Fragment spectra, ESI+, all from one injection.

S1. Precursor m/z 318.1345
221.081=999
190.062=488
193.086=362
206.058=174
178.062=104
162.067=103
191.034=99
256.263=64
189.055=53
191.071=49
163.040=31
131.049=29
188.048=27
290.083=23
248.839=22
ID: Putatively Piperlongumine (C17H19NO5, [M+H]+): COc1cc(C=CC(=O)N2CCC=CC2=O)cc(OC)c1OC. Class: Phenylpropanoids and polyketides > Cinnamic acids and derivatives. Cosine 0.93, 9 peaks.
Peak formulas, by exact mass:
- m/z 221.081 C12H13O4+ from *C(=O)C=Cc1cc(OC)c(OC)c(OC)c1
- m/z 206.058 C11H10O4+•
- m/z 193.086 C11H13O3+ from *C=Cc1cc(OC)c(OC)c(OC)c1
- m/z 191.034 C10H7O4+
- m/z 190.062 C11H10O3+•
- m/z 189.055 C11H9O3+
- m/z 178.062 C10H10O3+•
- m/z 162.067 C10H10O2+•

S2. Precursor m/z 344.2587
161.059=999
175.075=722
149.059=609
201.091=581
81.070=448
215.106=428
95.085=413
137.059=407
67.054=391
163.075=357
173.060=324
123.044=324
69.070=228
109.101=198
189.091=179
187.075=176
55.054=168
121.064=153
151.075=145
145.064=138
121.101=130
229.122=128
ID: The ion is C22H34NO2+.
Peak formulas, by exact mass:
- m/z 229.122 C15H17O2+
- m/z 215.106 C14H15O2+
- m/z 201.091 C13H13O2+
- m/z 189.091 C12H13O2+
- m/z 187.075 C12H11O2+
- m/z 175.075 C11H11O2+
- m/z 173.060 C11H9O2+
- m/z 163.075 C10H11O2+
- m/z 161.059 C10H9O2+
- m/z 151.075 C9H11O2+
- m/z 149.059 C9H9O2+
- m/z 145.064 C10H9O+
- m/z 137.059 C8H9O2+
- m/z 123.044 C7H7O2+
- m/z 121.101 C9H13+
- m/z 121.064 C8H9O+
- m/z 109.101 C8H13+
- m/z 95.085 C7H11+
- m/z 81.070 C6H9+
- m/z 69.070 C5H9+
- m/z 67.054 C5H7+
- m/z 55.054 C4H7+

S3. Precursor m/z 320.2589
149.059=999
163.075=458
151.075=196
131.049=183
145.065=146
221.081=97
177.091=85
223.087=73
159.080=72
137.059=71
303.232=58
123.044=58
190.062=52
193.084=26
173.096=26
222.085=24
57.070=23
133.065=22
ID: The ion is C20H34NO2+.
Peak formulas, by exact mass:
- m/z 303.232 C20H31O2+ loss of NH3
- m/z 177.091 C11H13O2+
- m/z 163.075 C10H11O2+
- m/z 159.080 C11H11O+
- m/z 151.075 C9H11O2+
- m/z 149.059 C9H9O2+
- m/z 145.065 C10H9O+
- m/z 137.059 C8H9O2+
- m/z 131.049 C9H7O+
- m/z 123.044 C7H7O2+

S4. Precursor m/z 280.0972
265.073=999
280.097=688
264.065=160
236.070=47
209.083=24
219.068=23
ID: Likely formula C17H13NO3 ([M+H]+, ion C17H14NO3+).
Peak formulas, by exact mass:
- m/z 280.097 precursor
- m/z 265.073 C16H11NO3+•
- m/z 264.065 C16H10NO3+ loss of CH4
- m/z 236.070 C15H10NO2+ loss of C2H4O

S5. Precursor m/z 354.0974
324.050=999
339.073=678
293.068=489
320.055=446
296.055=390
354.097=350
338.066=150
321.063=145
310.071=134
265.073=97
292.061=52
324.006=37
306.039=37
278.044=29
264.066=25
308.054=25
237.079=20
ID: Likely formula C19H15NO6 ([M+H]+, ion C19H16NO6+).
Peak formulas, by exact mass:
- m/z 354.097 precursor
- m/z 339.073 C18H13NO6+•
- m/z 338.066 C18H12NO6+ loss of CH4
- m/z 324.050 C17H10NO6+ loss of C2H6
- m/z 321.063 C18H11NO5+•
- m/z 320.055 C18H10NO5+ loss of CH6O
- m/z 310.071 C17H12NO5+ loss of C2H4O
- m/z 296.055 C16H10NO5+ loss of C3H6O
- m/z 293.068 C17H11NO4+•

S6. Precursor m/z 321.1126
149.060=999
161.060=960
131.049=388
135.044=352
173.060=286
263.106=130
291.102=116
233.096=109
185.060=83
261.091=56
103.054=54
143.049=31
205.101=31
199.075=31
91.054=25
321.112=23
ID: The ion is C20H17O4+.
Peak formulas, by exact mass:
- m/z 321.112 precursor
- m/z 291.102 C19H15O3+ loss of CH2O
- m/z 263.106 C18H15O2+ loss of C2H2O2
- m/z 261.091 C18H13O2+ loss of C2H4O2
- m/z 233.096 C17H13O+ loss of C3H4O3
- m/z 185.060 C12H9O2+
- m/z 173.060 C11H9O2+
- m/z 161.060 C10H9O2+
- m/z 149.060 C9H9O2+
- m/z 135.044 C8H7O2+
- m/z 131.049 C9H7O+
- m/z 103.054 C8H7+

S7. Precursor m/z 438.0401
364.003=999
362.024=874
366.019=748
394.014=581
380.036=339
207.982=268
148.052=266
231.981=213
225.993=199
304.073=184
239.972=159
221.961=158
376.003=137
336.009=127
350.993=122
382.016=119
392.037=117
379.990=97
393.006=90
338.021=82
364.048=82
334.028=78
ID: Unknown.

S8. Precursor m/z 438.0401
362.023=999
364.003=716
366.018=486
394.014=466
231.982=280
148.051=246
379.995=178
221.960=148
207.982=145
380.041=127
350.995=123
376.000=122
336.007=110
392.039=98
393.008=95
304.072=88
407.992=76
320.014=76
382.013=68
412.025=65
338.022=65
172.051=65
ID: No annotation.

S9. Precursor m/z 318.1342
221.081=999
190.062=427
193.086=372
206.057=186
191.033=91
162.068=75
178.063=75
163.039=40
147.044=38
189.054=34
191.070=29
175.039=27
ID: Putatively Piperlongumine (C17H19NO5, [M+H]+): COc1cc(C=CC(=O)N2CCC=CC2=O)cc(OC)c1OC.
Peak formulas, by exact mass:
- m/z 221.081 C12H13O4+ from *C(=O)C=Cc1cc(OC)c(OC)c(OC)c1
- m/z 206.057 C11H10O4+•
- m/z 193.086 C11H13O3+ from *C=Cc1cc(OC)c(OC)c(OC)c1
- m/z 191.070 C11H11O3+
- m/z 191.033 C10H7O4+
- m/z 190.062 C11H10O3+•
- m/z 189.054 C11H9O3+
- m/z 175.039 C10H7O3+
- m/z 163.039 C9H7O3+ caffeoyl acylium
- m/z 147.044 C9H7O2+ coumaroyl acylium

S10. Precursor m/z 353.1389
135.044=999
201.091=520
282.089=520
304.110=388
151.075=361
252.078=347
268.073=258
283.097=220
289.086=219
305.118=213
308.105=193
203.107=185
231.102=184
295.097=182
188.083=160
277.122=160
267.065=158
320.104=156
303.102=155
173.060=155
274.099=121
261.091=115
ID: Level 3: related to the [M+H-H2O]+ ion of eudesmin, COc1ccc(C2OCC3C(c4ccc(OC)c(OC)c4)OCC23)cc1OC, with -CH4 (-16.0313 Da). That gives C21H21O5+. Treat the relationship as a lead only.
Peak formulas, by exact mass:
- m/z 320.104 C20H16O4+•
- m/z 308.105 C19H16O4+•
- m/z 304.110 C20H16O3+•
- m/z 303.102 C20H15O3+ loss of CH6O2
- m/z 295.097 C18H15O4+ loss of C3H6O
- m/z 289.086 C19H13O3+ loss of C2H8O2
- m/z 283.097 C17H15O4+ loss of C4H6O
- m/z 282.089 C17H14O4+•
- m/z 277.122 C19H17O2+ loss of C2H4O3
- m/z 268.073 C16H12O4+•
- m/z 267.065 C16H11O4+ loss of C5H10O
- m/z 261.091 C18H13O2+ loss of C3H8O3
- m/z 252.078 C16H12O3+•
- m/z 231.102 C14H15O3+
- m/z 203.107 C13H15O2+
- m/z 201.091 C13H13O2+
- m/z 188.083 C12H12O2+•
- m/z 173.060 C11H9O2+
- m/z 151.075 C9H11O2+
- m/z 135.044 C8H7O2+

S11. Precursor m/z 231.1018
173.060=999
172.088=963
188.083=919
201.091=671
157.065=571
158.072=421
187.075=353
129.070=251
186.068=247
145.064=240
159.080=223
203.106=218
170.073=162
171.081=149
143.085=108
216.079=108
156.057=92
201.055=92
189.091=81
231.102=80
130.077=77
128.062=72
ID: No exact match. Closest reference: 5-(3,4-dimethoxyphenyl)penta-2,4-dienoic acid, COc1ccc(C=CC=CC(=O)O)cc1OC ([M+H-H2O]+ 217.0859), shifted by +14.0157 (+CH2). That gives C14H15O3+. The link is tentative. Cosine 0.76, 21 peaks. Co-elutes with S10, which gives this ion as a fragment: possibly formed in the source.
Peak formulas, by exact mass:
- m/z 231.102 precursor
- m/z 203.106 C13H15O2+ loss of CO
- m/z 201.055 C12H9O3+ loss of C2H6
- m/z 189.091 C12H13O2+ loss of C2H2O
- m/z 188.083 C12H12O2+•
- m/z 187.075 C12H11O2+ loss of C2H4O
- m/z 186.068 C12H10O2+•
- m/z 173.060 C11H9O2+ loss of C3H6O
- m/z 172.088 C12H12O+•
- m/z 171.081 C12H11O+ loss of C2H4O2
- m/z 170.073 C12H10O+•
- m/z 159.080 C11H11O+ loss of C3H4O2
- m/z 158.072 C11H10O+•
- m/z 157.065 C11H9O+ loss of C3H6O2
- m/z 145.064 C10H9O+ loss of C4H6O2
- m/z 143.085 C11H11+ loss of C3H4O3
- m/z 129.070 C10H9+

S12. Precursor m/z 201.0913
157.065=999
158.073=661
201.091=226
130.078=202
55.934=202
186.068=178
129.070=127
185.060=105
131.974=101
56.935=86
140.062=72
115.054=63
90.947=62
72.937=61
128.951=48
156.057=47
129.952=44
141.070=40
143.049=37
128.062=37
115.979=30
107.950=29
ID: The ion is C13H13O2+.
Peak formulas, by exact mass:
- m/z 201.091 precursor
- m/z 186.068 C12H10O2+•
- m/z 185.060 C12H9O2+ loss of CH4
- m/z 158.073 C11H10O+•
- m/z 157.065 C11H9O+ loss of C2H4O
- m/z 130.078 C10H10+•
- m/z 129.070 C10H9+ loss of C3H4O2
- m/z 115.054 C9H7+ loss of C4H6O2

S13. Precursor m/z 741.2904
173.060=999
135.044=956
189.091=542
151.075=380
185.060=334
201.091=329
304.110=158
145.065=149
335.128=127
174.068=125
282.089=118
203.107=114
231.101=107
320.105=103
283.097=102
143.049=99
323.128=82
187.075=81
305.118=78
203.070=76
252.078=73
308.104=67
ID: The ion is C42H45O12+. Class: Furanoid lignans.
Chance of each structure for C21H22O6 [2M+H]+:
- 0.30 Planinin, COc1ccc(C2OCC3C(c4ccc5c(c4)OCO5)OCC23)cc1OC
- 0.70 not listed
Peak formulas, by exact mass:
- m/z 335.128 C21H19O4+
- m/z 320.105 C20H16O4+•
- m/z 304.110 C20H16O3+•
- m/z 282.089 C17H14O4+•
- m/z 231.101 C14H15O3+
- m/z 203.107 C13H15O2+
- m/z 203.070 C12H11O3+
- m/z 201.091 C13H13O2+
- m/z 189.091 C12H13O2+
- m/z 187.075 C12H11O2+
- m/z 185.060 C12H9O2+
- m/z 174.068 C11H10O2+•
- m/z 173.060 C11H9O2+
- m/z 151.075 C9H11O2+
- m/z 145.065 C10H9O+
- m/z 143.049 C10H7O+
- m/z 135.044 C8H7O2+

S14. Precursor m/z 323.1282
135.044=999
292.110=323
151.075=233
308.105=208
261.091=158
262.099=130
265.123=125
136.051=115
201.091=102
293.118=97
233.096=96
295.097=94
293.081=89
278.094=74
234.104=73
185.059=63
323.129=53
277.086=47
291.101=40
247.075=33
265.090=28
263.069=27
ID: The ion is C20H19O4+. May be an in-source fragment.
Peak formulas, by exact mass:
- m/z 323.129 precursor
- m/z 308.105 C19H16O4+•
- m/z 293.081 C18H13O4+ loss of C2H6
- m/z 292.110 C19H16O3+•
- m/z 291.101 C19H15O3+ loss of CH4O
- m/z 277.086 C18H13O3+ loss of C2H6O
- m/z 265.123 C18H17O2+ loss of C2H2O2
- m/z 262.099 C18H14O2+•
- m/z 261.091 C18H13O2+ loss of C2H6O2
- m/z 233.096 C17H13O+ loss of C3H6O3
- m/z 201.091 C13H13O2+
- m/z 185.059 C12H9O2+
- m/z 151.075 C9H11O2+
- m/z 136.051 C8H8O2+•
- m/z 135.044 C8H7O2+

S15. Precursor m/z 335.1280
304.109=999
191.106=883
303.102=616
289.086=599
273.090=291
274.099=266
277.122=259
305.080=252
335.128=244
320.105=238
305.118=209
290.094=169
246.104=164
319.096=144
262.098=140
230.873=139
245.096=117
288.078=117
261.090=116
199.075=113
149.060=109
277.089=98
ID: The ion is C21H19O4+.
Peak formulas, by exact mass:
- m/z 335.128 precursor
- m/z 320.105 C20H16O4+•
- m/z 319.096 C20H15O4+ loss of CH4
- m/z 305.080 C19H13O4+ loss of C2H6
- m/z 304.109 C20H16O3+•
- m/z 303.102 C20H15O3+ loss of CH4O
- m/z 290.094 C19H14O3+•
- m/z 289.086 C19H13O3+ loss of C2H6O
- m/z 288.078 C19H12O3+•
- m/z 277.122 C19H17O2+ loss of C2H2O2
- m/z 274.099 C19H14O2+•
- m/z 273.090 C19H13O2+ loss of C2H6O2
- m/z 262.098 C18H14O2+•
- m/z 261.090 C18H13O2+ loss of C3H6O2
- m/z 246.104 C18H14O+•
- m/z 245.096 C18H13O+ loss of C3H6O3
- m/z 199.075 C13H11O2+
- m/z 149.060 C9H9O2+

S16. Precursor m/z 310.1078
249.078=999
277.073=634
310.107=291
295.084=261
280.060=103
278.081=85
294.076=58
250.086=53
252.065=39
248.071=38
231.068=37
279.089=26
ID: Likely formula C18H15NO4 ([M+H]+, ion C18H16NO4+).
Peak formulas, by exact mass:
- m/z 310.107 precursor
- m/z 295.084 C17H13NO4+•
- m/z 294.076 C17H12NO4+ loss of CH4
- m/z 280.060 C16H10NO4+ loss of C2H6
- m/z 278.081 C17H12NO3+ loss of CH4O
- m/z 277.073 C17H11NO3+•
- m/z 250.086 C16H12NO2+ loss of C2H4O2
- m/z 249.078 C16H11NO2+•

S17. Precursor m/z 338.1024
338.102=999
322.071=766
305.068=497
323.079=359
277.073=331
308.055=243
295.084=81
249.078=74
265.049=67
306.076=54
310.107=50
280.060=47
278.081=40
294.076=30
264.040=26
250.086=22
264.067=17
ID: The ion is C19H16NO5+.
Peak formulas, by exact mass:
- m/z 338.102 precursor
- m/z 323.079 C18H13NO5+•
- m/z 322.071 C18H12NO5+ loss of CH4
- m/z 310.107 C18H16NO4+ loss of CO
- m/z 308.055 C17H10NO5+ loss of C2H6
- m/z 306.076 C18H12NO4+ loss of CH4O
- m/z 305.068 C18H11NO4+•
- m/z 295.084 C17H13NO4+•
- m/z 280.060 C16H10NO4+ loss of C3H6O
- m/z 278.081 C17H12NO3+ loss of C2H4O2
- m/z 277.073 C17H11NO3+•
- m/z 265.049 C16H9O4+ loss of C3H7NO

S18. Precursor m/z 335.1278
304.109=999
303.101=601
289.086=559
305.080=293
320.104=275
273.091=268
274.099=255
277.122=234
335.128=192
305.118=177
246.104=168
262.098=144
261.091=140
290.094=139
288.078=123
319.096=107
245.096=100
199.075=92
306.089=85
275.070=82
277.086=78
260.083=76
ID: The ion is C21H19O4+.
Peak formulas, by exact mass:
- m/z 335.128 precursor
- m/z 320.104 C20H16O4+•
- m/z 319.096 C20H15O4+ loss of CH4
- m/z 305.080 C19H13O4+ loss of C2H6
- m/z 304.109 C20H16O3+•
- m/z 303.101 C20H15O3+ loss of CH4O
- m/z 290.094 C19H14O3+•
- m/z 289.086 C19H13O3+ loss of C2H6O
- m/z 288.078 C19H12O3+•
- m/z 277.122 C19H17O2+ loss of C2H2O2
- m/z 277.086 C18H13O3+ loss of C3H6O
- m/z 275.070 C18H11O3+ loss of C3H8O
- m/z 274.099 C19H14O2+•
- m/z 273.091 C19H13O2+ loss of C2H6O2
- m/z 262.098 C18H14O2+•
- m/z 261.091 C18H13O2+ loss of C3H6O2
- m/z 246.104 C18H14O+•
- m/z 245.096 C18H13O+ loss of C3H6O3
- m/z 199.075 C13H11O2+

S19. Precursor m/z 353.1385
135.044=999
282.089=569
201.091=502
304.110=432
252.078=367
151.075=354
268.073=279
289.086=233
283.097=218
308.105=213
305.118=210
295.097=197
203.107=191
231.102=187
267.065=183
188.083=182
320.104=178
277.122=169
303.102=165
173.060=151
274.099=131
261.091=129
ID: Level 3: related to the [M+H-H2O]+ ion of eudesmin, COc1ccc(C2OCC3C(c4ccc(OC)c(OC)c4)OCC23)cc1OC, with -CH4 (-16.0313 Da). That gives C21H21O5+. The scaffold is a hypothesis.
Peak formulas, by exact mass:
- m/z 320.104 C20H16O4+•
- m/z 308.105 C19H16O4+•
- m/z 304.110 C20H16O3+•
- m/z 303.102 C20H15O3+ loss of CH6O2
- m/z 295.097 C18H15O4+ loss of C3H6O
- m/z 289.086 C19H13O3+ loss of C2H8O2
- m/z 283.097 C17H15O4+ loss of C4H6O
- m/z 282.089 C17H14O4+•
- m/z 277.122 C19H17O2+ loss of C2H4O3
- m/z 268.073 C16H12O4+•
- m/z 267.065 C16H11O4+ loss of C5H10O
- m/z 261.091 C18H13O2+ loss of C3H8O3
- m/z 252.078 C16H12O3+•
- m/z 231.102 C14H15O3+
- m/z 203.107 C13H15O2+
- m/z 201.091 C13H13O2+
- m/z 188.083 C12H12O2+•
- m/z 173.060 C11H9O2+
- m/z 151.075 C9H11O2+
- m/z 135.044 C8H7O2+

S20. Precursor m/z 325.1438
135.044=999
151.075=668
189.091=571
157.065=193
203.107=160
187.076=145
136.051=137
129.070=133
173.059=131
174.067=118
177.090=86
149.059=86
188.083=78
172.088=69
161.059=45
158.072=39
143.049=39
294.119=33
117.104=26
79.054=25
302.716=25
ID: The ion is C20H21O4+.
Peak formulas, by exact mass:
- m/z 203.107 C13H15O2+
- m/z 189.091 C12H13O2+
- m/z 187.076 C12H11O2+
- m/z 177.090 C11H13O2+
- m/z 174.067 C11H10O2+•
- m/z 173.059 C11H9O2+
- m/z 161.059 C10H9O2+
- m/z 157.065 C11H9O+
- m/z 151.075 C9H11O2+
- m/z 149.059 C9H9O2+
- m/z 136.051 C8H8O2+•
- m/z 135.044 C8H7O2+
- m/z 129.070 C10H9+
